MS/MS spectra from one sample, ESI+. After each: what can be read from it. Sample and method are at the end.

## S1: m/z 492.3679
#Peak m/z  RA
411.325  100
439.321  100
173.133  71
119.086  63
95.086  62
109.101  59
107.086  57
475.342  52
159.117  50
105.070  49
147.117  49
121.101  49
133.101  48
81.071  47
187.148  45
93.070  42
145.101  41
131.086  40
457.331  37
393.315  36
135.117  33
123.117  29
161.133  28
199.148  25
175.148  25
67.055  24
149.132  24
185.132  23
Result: Ion formula C29H50NO5+; adduct and structure open. Estimated probability 1.00. Energy setting: 27.5.
Peaks: m/z 67.055 C5H7+ | m/z 81.071 C6H9+ | m/z 93.070 C7H9+ | m/z 95.086 C7H11+ | m/z 105.070 C8H9+ | m/z 107.086 C8H11+ | m/z 109.101 C8H13+ | m/z 119.086 C9H11+ | m/z 121.101 C9H13+ | m/z 123.117 C9H15+ | m/z 131.086 C10H11+ | m/z 133.101 C10H13+ | m/z 135.117 C10H15+ | m/z 145.101 C11H13+ | m/z 147.117 C11H15+ | m/z 149.132 C11H17+ | m/z 159.117 C12H15+ | m/z 161.133 C12H17+ | m/z 173.133 C13H17+ | m/z 175.148 C13H19+ | m/z 185.132 C14H17+ | m/z 187.148 C14H19+ | m/z 199.148 C15H19+ | m/z 393.315 C28H41O+ (CH9NO4 lost) | m/z 411.325 C28H43O2+ (CH7NO3 lost) | m/z 439.321 C29H43O3+ (2 H2O + NH3 lost) | m/z 457.331 C29H45O4+ (H2O + NH3 lost) | m/z 475.342 C29H47O5+ (NH3 lost)

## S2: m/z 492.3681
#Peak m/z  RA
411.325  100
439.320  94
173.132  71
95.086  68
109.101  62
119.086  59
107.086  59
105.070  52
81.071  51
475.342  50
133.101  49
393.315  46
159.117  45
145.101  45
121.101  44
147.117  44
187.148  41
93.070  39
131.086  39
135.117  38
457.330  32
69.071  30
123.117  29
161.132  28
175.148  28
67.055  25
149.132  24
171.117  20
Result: Ion formula C29H50NO5+; adduct and structure open. Estimated probability 1.00. Energy setting: 27.5.
Peaks: m/z 67.055 C5H7+ | m/z 69.071 C5H9+ | m/z 81.071 C6H9+ | m/z 93.070 C7H9+ | m/z 95.086 C7H11+ | m/z 105.070 C8H9+ | m/z 107.086 C8H11+ | m/z 109.101 C8H13+ | m/z 119.086 C9H11+ | m/z 121.101 C9H13+ | m/z 123.117 C9H15+ | m/z 131.086 C10H11+ | m/z 133.101 C10H13+ | m/z 135.117 C10H15+ | m/z 145.101 C11H13+ | m/z 147.117 C11H15+ | m/z 149.132 C11H17+ | m/z 159.117 C12H15+ | m/z 161.132 C12H17+ | m/z 171.117 C13H15+ | m/z 173.132 C13H17+ | m/z 175.148 C13H19+ | m/z 187.148 C14H19+ | m/z 393.315 C28H41O+ (CH9NO4 lost) | m/z 411.325 C28H43O2+ (CH7NO3 lost) | m/z 439.320 C29H43O3+ (2 H2O + NH3 lost) | m/z 475.342 C29H47O5+ (NH3 lost)

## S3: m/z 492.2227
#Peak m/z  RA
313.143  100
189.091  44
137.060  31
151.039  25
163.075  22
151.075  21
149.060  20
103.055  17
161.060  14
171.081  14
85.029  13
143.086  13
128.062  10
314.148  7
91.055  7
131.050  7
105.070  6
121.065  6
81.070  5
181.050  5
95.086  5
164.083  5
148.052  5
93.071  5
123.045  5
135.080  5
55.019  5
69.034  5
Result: Ion C25H34NO9+, likely [M+NH4]+ of C25H30O9; structure open. Estimated probability 0.98. Energy setting: 27.5.
Peaks: m/z 55.019 C3H3O+ | m/z 69.034 C4H5O+ | m/z 81.070 C6H9+ | m/z 85.029 C4H5O2+ | m/z 91.055 C7H7+ | m/z 93.071 C7H9+ | m/z 95.086 C7H11+ | m/z 103.055 C8H7+ | m/z 105.070 C8H9+ | m/z 121.065 C8H9O+ | m/z 123.045 C7H7O2+ | m/z 128.062 C10H8+• | m/z 131.050 C9H7O+ | m/z 135.080 C9H11O+ | m/z 137.060 C8H9O2+ | m/z 143.086 C11H11+ | m/z 149.060 C9H9O2+ | m/z 151.039 C8H7O3+ | m/z 151.075 C9H11O2+ | m/z 161.060 C10H9O2+ | m/z 163.075 C10H11O2+ | m/z 171.081 C12H11O+ | m/z 181.050 C9H9O4+ | m/z 189.091 C12H13O2+ | m/z 313.143 C19H21O4+

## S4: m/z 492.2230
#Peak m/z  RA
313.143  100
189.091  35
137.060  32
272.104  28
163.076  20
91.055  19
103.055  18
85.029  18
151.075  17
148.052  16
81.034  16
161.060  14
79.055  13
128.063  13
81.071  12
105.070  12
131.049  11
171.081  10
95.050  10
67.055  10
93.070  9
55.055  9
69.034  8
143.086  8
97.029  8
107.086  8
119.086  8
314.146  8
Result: Ion C25H34NO9+, likely [M+NH4]+ of C25H30O9; structure open. Estimated probability 0.98. Energy setting: 27.5.
Peaks: m/z 55.055 C4H7+ | m/z 67.055 C5H7+ | m/z 69.034 C4H5O+ | m/z 79.055 C6H7+ | m/z 81.034 C5H5O+ | m/z 81.071 C6H9+ | m/z 85.029 C4H5O2+ | m/z 91.055 C7H7+ | m/z 93.070 C7H9+ | m/z 95.050 C6H7O+ | m/z 97.029 C5H5O2+ | m/z 103.055 C8H7+ | m/z 105.070 C8H9+ | m/z 107.086 C8H11+ | m/z 119.086 C9H11+ | m/z 128.063 C10H8+• | m/z 131.049 C9H7O+ | m/z 137.060 C8H9O2+ | m/z 143.086 C11H11+ | m/z 148.052 C9H8O2+• | m/z 151.075 C9H11O2+ | m/z 161.060 C10H9O2+ | m/z 163.076 C10H11O2+ | m/z 171.081 C12H11O+ | m/z 189.091 C12H13O2+ | m/z 272.104 C16H16O4+• | m/z 313.143 C19H21O4+

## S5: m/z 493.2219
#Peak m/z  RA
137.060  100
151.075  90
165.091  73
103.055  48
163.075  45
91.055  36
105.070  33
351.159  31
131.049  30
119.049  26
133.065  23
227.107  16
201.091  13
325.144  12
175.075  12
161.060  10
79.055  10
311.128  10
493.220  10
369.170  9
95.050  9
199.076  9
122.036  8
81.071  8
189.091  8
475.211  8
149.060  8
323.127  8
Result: Best ion formula, uncertain: C29H33O7+. Estimated probability 0.87. Energy setting: 27.5.
Peaks: m/z 79.055 C6H7+ | m/z 81.071 C6H9+ | m/z 91.055 C7H7+ | m/z 95.050 C6H7O+ | m/z 103.055 C8H7+ | m/z 105.070 C8H9+ | m/z 119.049 C8H7O+ | m/z 131.049 C9H7O+ | m/z 133.065 C9H9O+ | m/z 137.060 C8H9O2+ | m/z 149.060 C9H9O2+ | m/z 151.075 C9H11O2+ | m/z 161.060 C10H9O2+ | m/z 163.075 C10H11O2+ | m/z 165.091 C10H13O2+ | m/z 175.075 C11H11O2+ | m/z 189.091 C12H13O2+ | m/z 199.076 C13H11O2+ | m/z 201.091 C13H13O2+ | m/z 227.107 C15H15O2+ | m/z 311.128 C19H19O4+ | m/z 323.127 C20H19O4+ | m/z 325.144 C20H21O4+ | m/z 351.159 C22H23O4+ | m/z 369.170 C22H25O5+ | m/z 475.211 C29H31O6+ (H2O lost) | m/z 493.220 C29H33O7+ (precursor)

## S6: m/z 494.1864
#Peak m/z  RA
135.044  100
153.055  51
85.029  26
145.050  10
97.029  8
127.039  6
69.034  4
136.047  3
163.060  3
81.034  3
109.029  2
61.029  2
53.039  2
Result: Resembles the [M+NH4]+ spectrum of Fructofuranosyl 6-O-(4-hydroxybenzoyl)-alpha-D-glucopyranoside (O=C(OCC1OC(OC2(CO)OC(CO)C(O)C2O)C(O)C(O)C1O)c1ccc(O)cc1, m/z 480.1712); the precursor differs by +CH2. Formula C20H28O13, [M+NH4]+. Most simply one more CH2 (methylated form or homolog), position undetermined. Treat the relationship as a lead only. Energy setting: 27.5.
Peaks: m/z 69.034 C4H5O+ | m/z 81.034 C5H5O+ | m/z 85.029 C4H5O2+ | m/z 97.029 C5H5O2+ | m/z 109.029 C6H5O2+ | m/z 127.039 C6H7O3+ | m/z 135.044 C8H7O2+ | m/z 145.050 C6H9O4+ | m/z 153.055 C8H9O3+

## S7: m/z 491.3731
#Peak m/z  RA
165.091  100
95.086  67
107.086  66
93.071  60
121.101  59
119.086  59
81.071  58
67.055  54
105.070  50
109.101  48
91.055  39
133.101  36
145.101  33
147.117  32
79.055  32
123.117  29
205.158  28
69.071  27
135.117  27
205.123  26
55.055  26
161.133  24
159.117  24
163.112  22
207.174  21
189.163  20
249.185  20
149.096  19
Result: Ion formula C30H51O5+; adduct and structure open. Estimated probability 1.00. Energy setting: 27.5.
Peaks: m/z 55.055 C4H7+ | m/z 67.055 C5H7+ | m/z 69.071 C5H9+ | m/z 79.055 C6H7+ | m/z 81.071 C6H9+ | m/z 91.055 C7H7+ | m/z 93.071 C7H9+ | m/z 95.086 C7H11+ | m/z 105.070 C8H9+ | m/z 107.086 C8H11+ | m/z 109.101 C8H13+ | m/z 119.086 C9H11+ | m/z 121.101 C9H13+ | m/z 123.117 C9H15+ | m/z 133.101 C10H13+ | m/z 135.117 C10H15+ | m/z 145.101 C11H13+ | m/z 147.117 C11H15+ | m/z 149.096 C10H13O+ | m/z 159.117 C12H15+ | m/z 161.133 C12H17+ | m/z 163.112 C11H15O+ | m/z 165.091 C10H13O2+ | m/z 189.163 C14H21+ | m/z 205.123 C13H17O2+ | m/z 205.158 C14H21O+ | m/z 207.174 C14H23O+ | m/z 249.185 C16H25O2+

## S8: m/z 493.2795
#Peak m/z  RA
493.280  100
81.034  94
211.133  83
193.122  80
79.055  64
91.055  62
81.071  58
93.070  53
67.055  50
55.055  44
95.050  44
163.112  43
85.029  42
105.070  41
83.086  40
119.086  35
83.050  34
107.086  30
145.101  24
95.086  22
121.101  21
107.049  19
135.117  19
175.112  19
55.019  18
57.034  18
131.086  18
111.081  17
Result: Best ion formula, uncertain: C27H41O8+. Estimated probability 0.81. Energy setting: 27.5.
Peaks: m/z 55.019 C3H3O+ | m/z 55.055 C4H7+ | m/z 57.034 C3H5O+ | m/z 67.055 C5H7+ | m/z 79.055 C6H7+ | m/z 81.034 C5H5O+ | m/z 81.071 C6H9+ | m/z 83.050 C5H7O+ | m/z 83.086 C6H11+ | m/z 85.029 C4H5O2+ | m/z 91.055 C7H7+ | m/z 93.070 C7H9+ | m/z 95.050 C6H7O+ | m/z 95.086 C7H11+ | m/z 105.070 C8H9+ | m/z 107.049 C7H7O+ | m/z 107.086 C8H11+ | m/z 111.081 C7H11O+ | m/z 119.086 C9H11+ | m/z 121.101 C9H13+ | m/z 131.086 C10H11+ | m/z 135.117 C10H15+ | m/z 145.101 C11H13+ | m/z 163.112 C11H15O+ | m/z 175.112 C12H15O+ | m/z 193.122 C12H17O2+ | m/z 211.133 C12H19O3+ | m/z 493.280 C27H41O8+ (precursor)

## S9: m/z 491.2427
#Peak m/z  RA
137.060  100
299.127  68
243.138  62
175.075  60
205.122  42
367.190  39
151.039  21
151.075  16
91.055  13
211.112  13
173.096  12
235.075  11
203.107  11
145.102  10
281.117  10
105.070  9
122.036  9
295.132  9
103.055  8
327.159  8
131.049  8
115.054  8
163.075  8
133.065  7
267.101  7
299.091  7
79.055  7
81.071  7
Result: Ion C30H35O6+, likely [M+H]+ of C30H34O6; structure open. Estimated probability 0.97. Energy setting: 27.5.
Peaks: m/z 79.055 C6H7+ | m/z 81.071 C6H9+ | m/z 91.055 C7H7+ | m/z 103.055 C8H7+ | m/z 105.070 C8H9+ | m/z 115.054 C9H7+ | m/z 131.049 C9H7O+ | m/z 133.065 C9H9O+ | m/z 137.060 C8H9O2+ | m/z 145.102 C11H13+ | m/z 151.039 C8H7O3+ | m/z 151.075 C9H11O2+ | m/z 163.075 C10H11O2+ | m/z 173.096 C12H13O+ | m/z 175.075 C11H11O2+ | m/z 203.107 C13H15O2+ | m/z 205.122 C13H17O2+ | m/z 211.112 C15H15O+ | m/z 235.075 C16H11O2+ | m/z 243.138 C16H19O2+ | m/z 267.101 C17H15O3+ | m/z 281.117 C18H17O3+ | m/z 295.132 C19H19O3+ | m/z 299.091 C17H15O5+ | m/z 299.127 C18H19O4+ | m/z 327.159 C20H23O4+ | m/z 367.190 C23H27O4+

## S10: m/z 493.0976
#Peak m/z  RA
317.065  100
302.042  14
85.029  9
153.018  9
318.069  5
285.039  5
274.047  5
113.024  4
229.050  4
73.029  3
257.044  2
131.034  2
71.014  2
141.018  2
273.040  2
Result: Ion C22H21O13+, likely [M+H]+ of C22H20O13; structure open. Estimated probability 0.97. Energy setting: 27.5.
Peaks: m/z 85.029 C4H5O2+ | m/z 113.024 C5H5O3+ | m/z 153.018 C7H5O4+ | m/z 285.039 C15H9O6+ | m/z 302.042 C15H10O7+• | m/z 317.065 C16H13O7+

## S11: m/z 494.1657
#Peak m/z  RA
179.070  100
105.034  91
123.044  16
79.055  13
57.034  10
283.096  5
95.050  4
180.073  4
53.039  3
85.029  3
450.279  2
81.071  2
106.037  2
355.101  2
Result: Ion C23H28NO11+, likely [M+NH4]+ of C23H24O11; structure open. Estimated probability 0.99. Energy setting: 27.5.
Peaks: m/z 57.034 C3H5O+ | m/z 79.055 C6H7+ | m/z 95.050 C6H7O+ | m/z 105.034 C7H5O+ | m/z 123.044 C7H7O2+ | m/z 179.070 C10H11O3+ | m/z 283.096 C17H15O4+

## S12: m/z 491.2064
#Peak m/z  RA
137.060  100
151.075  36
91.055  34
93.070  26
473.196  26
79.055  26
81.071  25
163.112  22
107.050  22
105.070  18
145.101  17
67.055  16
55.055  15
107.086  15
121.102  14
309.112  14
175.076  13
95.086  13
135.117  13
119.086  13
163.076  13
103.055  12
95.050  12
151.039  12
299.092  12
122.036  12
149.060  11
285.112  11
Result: Best ion formula, uncertain: C29H31O7+. Estimated probability 0.89. Energy setting: 27.5.
Peaks: m/z 55.055 C4H7+ | m/z 67.055 C5H7+ | m/z 79.055 C6H7+ | m/z 81.071 C6H9+ | m/z 91.055 C7H7+ | m/z 93.070 C7H9+ | m/z 95.050 C6H7O+ | m/z 95.086 C7H11+ | m/z 103.055 C8H7+ | m/z 105.070 C8H9+ | m/z 107.050 C7H7O+ | m/z 107.086 C8H11+ | m/z 119.086 C9H11+ | m/z 121.102 C9H13+ | m/z 122.036 C7H6O2+• | m/z 135.117 C10H15+ | m/z 137.060 C8H9O2+ | m/z 145.101 C11H13+ | m/z 149.060 C9H9O2+ | m/z 151.039 C8H7O3+ | m/z 151.075 C9H11O2+ | m/z 163.076 C10H11O2+ | m/z 163.112 C11H15O+ | m/z 175.076 C11H11O2+ | m/z 285.112 C17H17O4+ | m/z 299.092 C17H15O5+ | m/z 309.112 C19H17O4+ | m/z 473.196 C29H29O6+ (H2O lost)

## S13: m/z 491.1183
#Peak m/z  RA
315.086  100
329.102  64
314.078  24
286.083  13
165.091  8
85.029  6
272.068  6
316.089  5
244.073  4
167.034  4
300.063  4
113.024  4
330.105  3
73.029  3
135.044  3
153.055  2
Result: Ion C23H23O12+, likely [M+H]+ of C23H22O12; structure open. Likely class: Flavonoids. Estimated probability 0.99. Energy setting: 27.5.
Peaks: m/z 85.029 C4H5O2+ | m/z 165.091 C10H13O2+ | m/z 167.034 C8H7O4+ | m/z 286.083 C16H14O5+• | m/z 314.078 C17H14O6+• | m/z 315.086 C17H15O6+ | m/z 329.102 C18H17O6+
Possible structures for C23H22O12 [M+H]+ (probability): COc1ccc(-c2oc3cc(OC)cc(O)c3c(=O)c2OC2OC(C(=O)O)C(O)C(O)C2O)cc1 (in silico): 0.21 | not listed: 0.79

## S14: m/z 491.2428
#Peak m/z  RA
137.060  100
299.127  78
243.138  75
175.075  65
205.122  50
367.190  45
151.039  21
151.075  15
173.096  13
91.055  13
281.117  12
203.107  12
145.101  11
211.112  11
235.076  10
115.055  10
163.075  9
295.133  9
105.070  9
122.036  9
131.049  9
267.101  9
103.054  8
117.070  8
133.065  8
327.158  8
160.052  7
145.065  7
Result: Ion C30H35O6+, likely [M+H]+ of C30H34O6; structure open. Estimated probability 0.97. Energy setting: 27.5.
Peaks: m/z 91.055 C7H7+ | m/z 103.054 C8H7+ | m/z 105.070 C8H9+ | m/z 115.055 C9H7+ | m/z 117.070 C9H9+ | m/z 131.049 C9H7O+ | m/z 133.065 C9H9O+ | m/z 137.060 C8H9O2+ | m/z 145.065 C10H9O+ | m/z 145.101 C11H13+ | m/z 151.039 C8H7O3+ | m/z 151.075 C9H11O2+ | m/z 163.075 C10H11O2+ | m/z 173.096 C12H13O+ | m/z 175.075 C11H11O2+ | m/z 203.107 C13H15O2+ | m/z 205.122 C13H17O2+ | m/z 211.112 C15H15O+ | m/z 235.076 C16H11O2+ | m/z 243.138 C16H19O2+ | m/z 267.101 C17H15O3+ | m/z 281.117 C18H17O3+ | m/z 295.133 C19H19O3+ | m/z 299.127 C18H19O4+ | m/z 367.190 C23H27O4+

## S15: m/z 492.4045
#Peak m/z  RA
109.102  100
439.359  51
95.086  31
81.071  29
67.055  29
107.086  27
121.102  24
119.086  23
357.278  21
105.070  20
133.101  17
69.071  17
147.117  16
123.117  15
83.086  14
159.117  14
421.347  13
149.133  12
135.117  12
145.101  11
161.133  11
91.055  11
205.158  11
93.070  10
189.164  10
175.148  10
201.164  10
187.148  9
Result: Ion C30H54NO4+, likely [M+NH4]+ of C30H50O4; structure open. Estimated probability 0.91. Energy setting: 27.5.
Peaks: m/z 67.055 C5H7+ | m/z 69.071 C5H9+ | m/z 81.071 C6H9+ | m/z 83.086 C6H11+ | m/z 91.055 C7H7+ | m/z 93.070 C7H9+ | m/z 95.086 C7H11+ | m/z 105.070 C8H9+ | m/z 107.086 C8H11+ | m/z 109.102 C8H13+ | m/z 119.086 C9H11+ | m/z 121.102 C9H13+ | m/z 123.117 C9H15+ | m/z 133.101 C10H13+ | m/z 135.117 C10H15+ | m/z 145.101 C11H13+ | m/z 147.117 C11H15+ | m/z 149.133 C11H17+ | m/z 159.117 C12H15+ | m/z 161.133 C12H17+ | m/z 175.148 C13H19+ | m/z 187.148 C14H19+ | m/z 189.164 C14H21+ | m/z 201.164 C15H21+ | m/z 205.158 C14H21O+ | m/z 421.347 C30H45O+ (H9NO3 lost) | m/z 439.359 C30H47O2+ (2 H2O + NH3 lost)

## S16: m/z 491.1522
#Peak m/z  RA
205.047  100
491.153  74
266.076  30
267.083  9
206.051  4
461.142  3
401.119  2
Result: Ion C22H28NaO11+, likely [M+Na]+ of C22H28O11; structure open. Estimated probability 0.98. Energy setting: 27.5.
Peaks: m/z 205.047 C9H10NaO4+ | m/z 266.076 C11H15NaO6+• | m/z 267.083 C11H16NaO6+ | m/z 491.153 C22H28NaO11+ (precursor)
Possible structures for C22H28O11 [M+Na]+ (probability): COc1cc(C(=O)C(CO)Oc2c(OC)cc(C(O)C(O)CO)cc2OC)cc(OC)c1O (in silico): 0.19 | not listed: 0.81

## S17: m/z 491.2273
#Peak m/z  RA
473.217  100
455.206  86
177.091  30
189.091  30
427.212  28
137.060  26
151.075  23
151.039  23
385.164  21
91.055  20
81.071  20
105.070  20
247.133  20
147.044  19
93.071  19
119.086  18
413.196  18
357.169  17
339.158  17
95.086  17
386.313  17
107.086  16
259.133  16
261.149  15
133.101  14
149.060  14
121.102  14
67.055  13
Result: Ion formula C26H35O9+; adduct and structure open. Estimated probability 0.98. Energy setting: 27.5.
Peaks: m/z 67.055 C5H7+ | m/z 81.071 C6H9+ | m/z 91.055 C7H7+ | m/z 93.071 C7H9+ | m/z 95.086 C7H11+ | m/z 105.070 C8H9+ | m/z 107.086 C8H11+ | m/z 119.086 C9H11+ | m/z 121.102 C9H13+ | m/z 133.101 C10H13+ | m/z 137.060 C8H9O2+ | m/z 147.044 C9H7O2+ | m/z 149.060 C9H9O2+ | m/z 151.039 C8H7O3+ | m/z 151.075 C9H11O2+ | m/z 177.091 C11H13O2+ | m/z 189.091 C12H13O2+ | m/z 247.133 C15H19O3+ | m/z 259.133 C16H19O3+ | m/z 261.149 C16H21O3+ | m/z 357.169 C21H25O5+ | m/z 385.164 C22H25O6+ | m/z 413.196 C24H29O6+ (C2H6O3 lost) | m/z 427.212 C25H31O6+ (CH2O2 + H2O lost) | m/z 455.206 C26H31O7+ (2 H2O lost) | m/z 473.217 C26H33O8+ (H2O lost)

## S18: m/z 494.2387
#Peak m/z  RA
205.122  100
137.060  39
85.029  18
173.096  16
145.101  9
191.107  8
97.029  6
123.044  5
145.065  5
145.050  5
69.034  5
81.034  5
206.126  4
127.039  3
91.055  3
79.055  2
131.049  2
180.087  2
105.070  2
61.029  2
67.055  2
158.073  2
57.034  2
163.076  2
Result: Ion C25H36NO9+, likely [M+NH4]+ of C25H32O9; structure open. Likely class: Lignan glycosides. Estimated probability 0.99. Energy setting: 27.5.
Peaks: m/z 69.034 C4H5O+ | m/z 81.034 C5H5O+ | m/z 85.029 C4H5O2+ | m/z 97.029 C5H5O2+ | m/z 123.044 C7H7O2+ | m/z 137.060 C8H9O2+ | m/z 145.050 C6H9O4+ | m/z 145.065 C10H9O+ | m/z 145.101 C11H13+ | m/z 173.096 C12H13O+ | m/z 191.107 C12H15O2+ | m/z 205.122 C13H17O2+

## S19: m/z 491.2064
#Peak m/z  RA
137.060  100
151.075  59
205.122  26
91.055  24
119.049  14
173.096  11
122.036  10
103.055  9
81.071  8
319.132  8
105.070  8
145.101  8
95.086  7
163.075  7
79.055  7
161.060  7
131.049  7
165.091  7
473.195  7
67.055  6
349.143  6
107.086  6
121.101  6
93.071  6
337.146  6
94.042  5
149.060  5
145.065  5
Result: Best ion formula, uncertain: C29H31O7+. Estimated probability 0.89. Energy setting: 27.5.
Peaks: m/z 67.055 C5H7+ | m/z 79.055 C6H7+ | m/z 81.071 C6H9+ | m/z 91.055 C7H7+ | m/z 93.071 C7H9+ | m/z 95.086 C7H11+ | m/z 103.055 C8H7+ | m/z 105.070 C8H9+ | m/z 107.086 C8H11+ | m/z 119.049 C8H7O+ | m/z 121.101 C9H13+ | m/z 122.036 C7H6O2+• | m/z 131.049 C9H7O+ | m/z 137.060 C8H9O2+ | m/z 145.065 C10H9O+ | m/z 145.101 C11H13+ | m/z 149.060 C9H9O2+ | m/z 151.075 C9H11O2+ | m/z 161.060 C10H9O2+ | m/z 163.075 C10H11O2+ | m/z 165.091 C10H13O2+ | m/z 173.096 C12H13O+ | m/z 205.122 C13H17O2+ | m/z 319.132 C21H19O3+ | m/z 473.195 C29H29O6+ (H2O lost)

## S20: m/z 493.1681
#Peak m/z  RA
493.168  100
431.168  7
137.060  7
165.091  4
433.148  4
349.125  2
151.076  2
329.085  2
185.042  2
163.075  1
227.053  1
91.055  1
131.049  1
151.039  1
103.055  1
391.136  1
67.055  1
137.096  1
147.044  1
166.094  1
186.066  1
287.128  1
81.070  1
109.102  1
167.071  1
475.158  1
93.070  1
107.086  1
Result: Ion C22H30NaO11+, likely [M+Na]+ of C22H30O11; structure open. Estimated probability 0.94. Energy setting: 27.5.
Peaks: m/z 67.055 C5H7+ | m/z 81.070 C6H9+ | m/z 91.055 C7H7+ | m/z 93.070 C7H9+ | m/z 103.055 C8H7+ | m/z 107.086 C8H11+ | m/z 109.102 C8H13+ | m/z 131.049 C9H7O+ | m/z 137.060 C8H9O2+ | m/z 137.096 C9H13O+ | m/z 147.044 C9H7O2+ | m/z 151.039 C8H7O3+ | m/z 151.076 C9H11O2+ | m/z 163.075 C10H11O2+ | m/z 165.091 C10H13O2+ | m/z 167.071 C9H11O3+ | m/z 185.042 C6H10NaO5+ | m/z 227.053 C8H12NaO6+ | m/z 287.128 C17H19O4+ | m/z 329.085 C12H18NaO9+ | m/z 349.125 C16H22NaO7+ | m/z 391.136 C18H24NaO8+ | m/z 431.168 C21H28NaO8+ (CH2O3 lost) | m/z 433.148 C20H26NaO9+ (C2H4O2 lost) | m/z 475.158 C22H28NaO10+ (H2O lost) | m/z 493.168 C22H30NaO11+ (precursor)
Possible structures for C22H30O11 [M+Na]+ (probability): C=CCc1ccc(OC2OC(COC(=O)CC(C)(O)CC(=O)O)C(O)C(O)C2O)c(OC)c1 (in silico): 0.15 | not listed: 0.85

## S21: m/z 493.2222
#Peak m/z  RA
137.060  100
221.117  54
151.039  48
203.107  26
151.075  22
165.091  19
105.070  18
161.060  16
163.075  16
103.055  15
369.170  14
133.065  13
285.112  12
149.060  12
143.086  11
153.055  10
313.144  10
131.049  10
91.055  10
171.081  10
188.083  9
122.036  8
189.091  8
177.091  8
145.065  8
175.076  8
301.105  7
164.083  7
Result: Best ion formula, uncertain: C29H33O7+. Estimated probability 0.83. Energy setting: 27.5.
Peaks: m/z 91.055 C7H7+ | m/z 103.055 C8H7+ | m/z 105.070 C8H9+ | m/z 131.049 C9H7O+ | m/z 133.065 C9H9O+ | m/z 137.060 C8H9O2+ | m/z 143.086 C11H11+ | m/z 145.065 C10H9O+ | m/z 149.060 C9H9O2+ | m/z 151.039 C8H7O3+ | m/z 151.075 C9H11O2+ | m/z 153.055 C8H9O3+ | m/z 161.060 C10H9O2+ | m/z 163.075 C10H11O2+ | m/z 165.091 C10H13O2+ | m/z 171.081 C12H11O+ | m/z 175.076 C11H11O2+ | m/z 177.091 C11H13O2+ | m/z 189.091 C12H13O2+ | m/z 203.107 C13H15O2+ | m/z 221.117 C13H17O3+ | m/z 285.112 C17H17O4+ | m/z 313.144 C19H21O4+ | m/z 369.170 C22H25O5+

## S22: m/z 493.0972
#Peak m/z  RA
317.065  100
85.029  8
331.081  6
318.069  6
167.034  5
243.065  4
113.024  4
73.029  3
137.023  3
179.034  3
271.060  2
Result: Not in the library, but it fragments like Hibifolin (O=C(O)C1OC(Oc2c(O)cc(O)c3c(=O)c(O)c(-c4ccc(O)c(O)c4)oc23)C(O)C(O)C1O) offset by -1.9793 = +CH2 -O. Likely C22H20O13, observed as [M+H]+. The link is tentative. Energy setting: 27.5.
Peaks: m/z 137.023 C7H5O3+ | m/z 167.034 C8H7O4+ | m/z 179.034 C9H7O4+ | m/z 243.065 C14H11O4+ | m/z 271.060 C15H11O5+ | m/z 317.065 C16H13O7+

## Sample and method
Organism listed for the study: Callistemon rigidus
MS platform: Q Exactive
Title: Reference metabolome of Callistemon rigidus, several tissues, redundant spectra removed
